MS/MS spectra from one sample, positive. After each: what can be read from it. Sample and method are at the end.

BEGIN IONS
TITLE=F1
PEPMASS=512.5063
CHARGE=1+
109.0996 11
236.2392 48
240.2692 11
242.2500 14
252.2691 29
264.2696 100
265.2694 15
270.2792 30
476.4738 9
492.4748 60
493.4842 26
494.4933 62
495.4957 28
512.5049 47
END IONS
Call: C32H66NO3+; most likely C32H65NO3 as [M+H]+. No structure assigned. Likely class: Sphingolipids. Confidence 0.96. Retention time: 9.2 min.

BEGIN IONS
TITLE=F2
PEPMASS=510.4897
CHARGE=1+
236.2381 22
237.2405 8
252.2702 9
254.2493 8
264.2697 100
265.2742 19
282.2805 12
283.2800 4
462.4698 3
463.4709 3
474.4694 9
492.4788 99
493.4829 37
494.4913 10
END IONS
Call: Head-group and chain ions give ceramide: Cer 18:1;O2/14:0, C32H63NO3, [M+H]+. Retention time: 9.2 min.

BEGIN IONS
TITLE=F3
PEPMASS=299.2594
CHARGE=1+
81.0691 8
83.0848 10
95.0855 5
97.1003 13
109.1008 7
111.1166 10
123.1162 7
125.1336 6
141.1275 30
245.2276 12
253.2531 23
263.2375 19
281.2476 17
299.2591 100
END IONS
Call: Main product ions: 281.2476 C18H33O2+, 263.2375 C18H31O+, 253.2531 C17H33O+, 245.2276 C18H29+, 141.1275 C9H17O+, 97.1003 C7H13+. Composition C18H35O3+; not identified further. Likely class: Fatty Acyls. Confidence 1.00. Retention time: 6.5 min.

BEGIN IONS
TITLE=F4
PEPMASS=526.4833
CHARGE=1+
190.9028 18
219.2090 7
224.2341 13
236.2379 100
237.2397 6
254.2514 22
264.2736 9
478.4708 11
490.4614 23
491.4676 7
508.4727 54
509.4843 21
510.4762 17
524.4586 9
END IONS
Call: Composition C32H64NO4+; not identified further. Confidence 1.00. Retention time: 8.9 min.

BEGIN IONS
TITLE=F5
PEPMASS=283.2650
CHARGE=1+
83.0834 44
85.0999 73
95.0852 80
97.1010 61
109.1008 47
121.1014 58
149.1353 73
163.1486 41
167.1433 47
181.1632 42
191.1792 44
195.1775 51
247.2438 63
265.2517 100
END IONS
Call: Composition C18H35O2+; not identified further. Confidence 1.00. Retention time: 7.6 min.

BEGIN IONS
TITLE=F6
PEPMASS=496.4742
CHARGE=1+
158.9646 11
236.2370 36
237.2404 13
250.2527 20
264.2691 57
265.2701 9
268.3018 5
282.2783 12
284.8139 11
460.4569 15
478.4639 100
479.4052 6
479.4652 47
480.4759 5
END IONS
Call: Assigned ions: 478.4639 C31H60NO2+, 460.4569 C31H58NO+, 282.2783 C18H36NO+, 264.2691 C18H34N+, 250.2527 C17H32N+, 236.2370 C16H30N+. ceramide; Cer 31:1;O2; C31H61NO3; [M+H]+. Retention time: 8.9 min.

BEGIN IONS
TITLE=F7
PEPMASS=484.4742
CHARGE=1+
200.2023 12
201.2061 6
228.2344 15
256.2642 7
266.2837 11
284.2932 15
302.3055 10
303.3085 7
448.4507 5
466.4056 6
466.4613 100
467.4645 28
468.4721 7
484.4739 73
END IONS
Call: The precursor loses H2O (water) to 466.4613. Tentative: Cer 30:0;O2 (C30H61NO3, [M+H]+). Belongs to ceramide. Retention time: 8.8 min.

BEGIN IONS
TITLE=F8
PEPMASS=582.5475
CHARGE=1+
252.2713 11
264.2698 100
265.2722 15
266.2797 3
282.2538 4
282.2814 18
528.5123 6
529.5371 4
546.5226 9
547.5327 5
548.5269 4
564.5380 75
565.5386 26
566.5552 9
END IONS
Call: C36H72NO4+; most likely C36H71NO4 as [M+H]+. No structure assigned. Likely class: Sphingolipids. Confidence 0.97. Retention time: 8.7 min.

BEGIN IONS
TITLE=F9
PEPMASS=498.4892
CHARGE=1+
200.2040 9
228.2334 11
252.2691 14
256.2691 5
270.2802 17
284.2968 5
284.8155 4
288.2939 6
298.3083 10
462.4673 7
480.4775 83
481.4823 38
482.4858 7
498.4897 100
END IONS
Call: Fragments: 480.4775 C31H62NO2+, 270.2802 C17H36NO+. C31H64NO3+; most likely C31H63NO3 as [M+H]+. No structure assigned. Likely class: Sphingolipids. Confidence 0.95. Retention time: 9.0 min.

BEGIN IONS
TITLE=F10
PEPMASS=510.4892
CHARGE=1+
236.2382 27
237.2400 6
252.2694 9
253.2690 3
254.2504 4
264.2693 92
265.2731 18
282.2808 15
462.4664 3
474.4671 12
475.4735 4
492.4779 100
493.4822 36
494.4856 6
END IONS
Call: Peaks explained: 492.4779 C32H62NO2+, 282.2808 C18H36NO+, 264.2693 C18H34N+, 236.2382 C16H30N+. [M+H]+ of Cer 18:1;O2/14:0, C32H63NO3 (rule-based lipid annotation). Retention time: 9.2 min.

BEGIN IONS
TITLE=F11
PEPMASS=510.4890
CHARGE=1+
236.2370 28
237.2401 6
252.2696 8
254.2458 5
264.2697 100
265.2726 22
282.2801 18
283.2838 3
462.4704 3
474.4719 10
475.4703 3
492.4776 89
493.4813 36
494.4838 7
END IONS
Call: Fragments are those of a ceramide. Mass fits Cer 18:1;O2/14:0, C32H63NO3, as [M+H]+. Retention time: 9.2 min.

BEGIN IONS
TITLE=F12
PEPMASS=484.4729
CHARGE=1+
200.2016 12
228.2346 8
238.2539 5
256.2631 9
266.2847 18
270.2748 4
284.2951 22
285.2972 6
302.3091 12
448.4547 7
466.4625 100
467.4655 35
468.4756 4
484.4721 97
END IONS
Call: Losses: H2O (water) to 466.4625. Level 3: C30H61NO3 | [M+H]+ | Cer 30:0;O2 or isomer. Sum composition; the individual chains are not resolved. Belongs to ceramide. Retention time: 8.9 min.

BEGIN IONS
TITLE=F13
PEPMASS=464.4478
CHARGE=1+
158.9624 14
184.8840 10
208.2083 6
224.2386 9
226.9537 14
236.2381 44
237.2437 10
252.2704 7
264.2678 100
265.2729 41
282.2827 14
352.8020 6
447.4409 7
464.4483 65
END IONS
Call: Fragment formulas: 282.2827 C18H36NO+, 264.2678 C18H34N+, 236.2381 C16H30N+. Composition C30H58NO2+; not identified further. Likely class: Sphingolipids. Confidence 1.00. Retention time: 8.7 min.

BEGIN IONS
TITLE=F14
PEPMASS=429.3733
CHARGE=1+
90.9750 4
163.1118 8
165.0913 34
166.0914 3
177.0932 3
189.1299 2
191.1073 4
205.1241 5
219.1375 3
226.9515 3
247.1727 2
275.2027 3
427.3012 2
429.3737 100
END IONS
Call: Peaks explained: 205.1241 C13H17O2+, 165.0913 C10H13O2+, 163.1118 C11H15O+. Composition C29H49O2+; not identified further. Likely class: Prenol lipids. Confidence 0.98. Retention time: 9.1 min.
Chance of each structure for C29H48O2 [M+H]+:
- Cc1c(C)c2c(c(C)c1O)CCC(C)(C=CCC(C)CCCC(C)CCCC(C)C)O2, p=0.26
- none of these, p=0.74

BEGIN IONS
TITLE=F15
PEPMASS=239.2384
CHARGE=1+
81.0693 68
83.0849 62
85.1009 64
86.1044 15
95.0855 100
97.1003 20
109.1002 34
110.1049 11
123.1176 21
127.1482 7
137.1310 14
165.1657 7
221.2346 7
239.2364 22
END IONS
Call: Main product ions: 95.0855 C7H11+, 85.1009 C6H13+, 83.0849 C6H11+, 81.0693 C6H9+. Composition C16H31O+; not identified further. Likely class: Fatty Acyls. Confidence 1.00. Retention time: 7.5 min.

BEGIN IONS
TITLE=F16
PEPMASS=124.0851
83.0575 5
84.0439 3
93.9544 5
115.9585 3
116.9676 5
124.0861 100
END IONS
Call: Not annotated. Retention time: 8.1 min.

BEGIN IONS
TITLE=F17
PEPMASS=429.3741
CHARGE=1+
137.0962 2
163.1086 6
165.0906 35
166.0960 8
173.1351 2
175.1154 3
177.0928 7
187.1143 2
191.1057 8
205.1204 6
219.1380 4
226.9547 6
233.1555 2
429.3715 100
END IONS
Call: Peaks explained: 191.1057 C12H15O2+, 165.0906 C10H13O2+. Composition C29H49O2+; not identified further. Confidence 0.97. Retention time: 9.0 min.

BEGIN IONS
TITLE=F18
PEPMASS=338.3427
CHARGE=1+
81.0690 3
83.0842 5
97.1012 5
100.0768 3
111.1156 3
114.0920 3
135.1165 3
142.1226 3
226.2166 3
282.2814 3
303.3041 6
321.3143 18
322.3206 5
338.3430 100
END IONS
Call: Peaks explained: 321.3143 C22H41O+, 303.3041 C22H39+, 83.0842 C6H11+. C22H44NO+; most likely C22H43NO as [M+H]+. No structure assigned. Likely class: Fatty Acyls. Confidence 0.97. Retention time: 8.3 min.

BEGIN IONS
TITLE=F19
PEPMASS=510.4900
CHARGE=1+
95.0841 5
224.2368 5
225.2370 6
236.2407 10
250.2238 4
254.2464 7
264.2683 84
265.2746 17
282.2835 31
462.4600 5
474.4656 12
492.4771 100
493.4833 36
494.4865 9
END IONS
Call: Lipid: Cer 18:1;O2/14:0 (C32H63NO3, [M+H]+). Retention time: 9.1 min.

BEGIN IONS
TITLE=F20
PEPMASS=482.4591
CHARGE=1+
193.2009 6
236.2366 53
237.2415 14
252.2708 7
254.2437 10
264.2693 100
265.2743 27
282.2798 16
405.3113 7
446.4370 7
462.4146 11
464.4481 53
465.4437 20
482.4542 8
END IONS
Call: ceramide; Cer 30:1;O2; C30H59NO3; [M+H]+. Retention time: 8.6 min.

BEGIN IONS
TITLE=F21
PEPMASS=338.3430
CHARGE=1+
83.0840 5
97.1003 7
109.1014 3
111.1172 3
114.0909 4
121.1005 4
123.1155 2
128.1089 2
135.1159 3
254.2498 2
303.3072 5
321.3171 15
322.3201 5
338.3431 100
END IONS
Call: C22H44NO+; most likely C22H43NO as [M+H]+. No structure assigned. Likely class: Fatty Acyls. Confidence 0.97. Retention time: 8.3 min.

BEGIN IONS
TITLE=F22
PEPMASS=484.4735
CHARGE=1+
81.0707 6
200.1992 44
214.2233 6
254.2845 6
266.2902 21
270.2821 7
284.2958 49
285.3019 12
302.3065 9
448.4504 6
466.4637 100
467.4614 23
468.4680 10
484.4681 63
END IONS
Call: Tentative: Cer 30:0;O2 (C30H61NO3, [M+H]+). Belongs to ceramide. Retention time: 8.8 min.

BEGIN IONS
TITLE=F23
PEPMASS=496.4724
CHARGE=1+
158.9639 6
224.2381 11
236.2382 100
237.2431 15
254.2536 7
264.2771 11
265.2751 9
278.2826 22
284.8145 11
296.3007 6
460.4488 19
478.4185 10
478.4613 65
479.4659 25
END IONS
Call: Peaks explained: 478.4613 C31H60NO2+, 460.4488 C31H58NO+, 278.2826 C19H36N+, 236.2382 C16H30N+, 224.2381 C15H30N+. C31H62NO3+; most likely C31H61NO3 as [M+H]+. No structure assigned. Likely class: Sphingolipids. Confidence 0.73. Retention time: 8.8 min.

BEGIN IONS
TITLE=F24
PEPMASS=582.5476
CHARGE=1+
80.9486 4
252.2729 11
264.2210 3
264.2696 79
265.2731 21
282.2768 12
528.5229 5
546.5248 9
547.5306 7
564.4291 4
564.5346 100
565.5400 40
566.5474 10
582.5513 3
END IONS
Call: C36H72NO4+; most likely C36H71NO4 as [M+H]+. No structure assigned. Likely class: Sphingolipids. Confidence 0.98. Retention time: 8.7 min.

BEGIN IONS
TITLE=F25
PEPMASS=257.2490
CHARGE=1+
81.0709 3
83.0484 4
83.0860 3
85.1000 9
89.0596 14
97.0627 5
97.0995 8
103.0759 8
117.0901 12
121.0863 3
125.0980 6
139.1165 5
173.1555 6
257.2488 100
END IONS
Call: Composition C16H33O2+; not identified further. Likely class: Fatty Acyls. Confidence 0.99. Retention time: 7.4 min.
Chance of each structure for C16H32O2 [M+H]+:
- Methyl pentadecanoate, CCCCCCCCCCCCCCC(=O)OC, p=0.30
- Tetradecyl acetate, CCCCCCCCCCCCCCOC(C)=O, p=0.04
- Palmitic acid, CCCCCCCCCCCCCCCC(=O)O, p=0.03
- none of these, p=0.63

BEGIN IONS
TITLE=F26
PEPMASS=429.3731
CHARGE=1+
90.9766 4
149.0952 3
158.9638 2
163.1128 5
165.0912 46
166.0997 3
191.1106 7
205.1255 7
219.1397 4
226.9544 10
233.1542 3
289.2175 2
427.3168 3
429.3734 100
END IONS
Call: Composition C29H49O2+; not identified further. Confidence 0.97. Retention time: 8.9 min.

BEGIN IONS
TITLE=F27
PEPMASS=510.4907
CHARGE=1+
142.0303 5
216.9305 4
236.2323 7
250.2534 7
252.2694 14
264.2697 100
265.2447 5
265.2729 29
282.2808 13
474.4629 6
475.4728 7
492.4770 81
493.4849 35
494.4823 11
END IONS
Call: Fragment formulas: 492.4770 C32H62NO2+, 282.2808 C18H36NO+, 264.2697 C18H34N+, 252.2694 C17H34N+. Fragments are those of a ceramide. Mass fits Cer 18:1;O2/14:0, C32H63NO3, as [M+H]+. Retention time: 9.1 min.

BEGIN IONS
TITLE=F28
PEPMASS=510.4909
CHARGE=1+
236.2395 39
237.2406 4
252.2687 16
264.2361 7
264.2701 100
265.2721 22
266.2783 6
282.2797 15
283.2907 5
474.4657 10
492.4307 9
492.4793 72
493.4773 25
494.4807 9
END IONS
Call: Fragments are those of a ceramide. Mass fits Cer 32:1;O2, C32H63NO3, as [M+H]+. Retention time: 9.2 min.

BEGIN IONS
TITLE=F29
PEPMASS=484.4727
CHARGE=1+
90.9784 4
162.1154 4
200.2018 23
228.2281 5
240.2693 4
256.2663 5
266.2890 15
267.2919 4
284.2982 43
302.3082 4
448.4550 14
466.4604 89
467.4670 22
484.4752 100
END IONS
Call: Peaks explained: 466.4604 C30H60NO2+, 448.4550 C30H58NO+, 302.3082 C18H40NO2+, 284.2982 C18H38NO+, 200.2018 C12H26NO+. [M+H]+ of C30H61NO3. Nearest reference: Cer 30:0;O2; the fit is partial. Belongs to ceramide. Retention time: 8.8 min.

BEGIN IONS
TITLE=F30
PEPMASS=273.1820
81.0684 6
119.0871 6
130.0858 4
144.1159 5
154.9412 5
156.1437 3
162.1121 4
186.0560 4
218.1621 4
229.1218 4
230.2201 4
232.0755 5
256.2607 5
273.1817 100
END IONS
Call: No annotation. Retention time: 6.8 min.

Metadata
Species: Homo sapiens
Mass spectrometer: impact
Preparation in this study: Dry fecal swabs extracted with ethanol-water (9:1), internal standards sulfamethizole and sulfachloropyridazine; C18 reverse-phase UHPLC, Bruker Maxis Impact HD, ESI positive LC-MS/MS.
This injection: material: feces; time: day 18; extract: ethanol-water (9:1); clinical group: healthy; method: C18 reverse phase, ESI positive, Maxis Impact HD
Title: Malawi Legume Study
Tags: Stool, metabolomics
Repository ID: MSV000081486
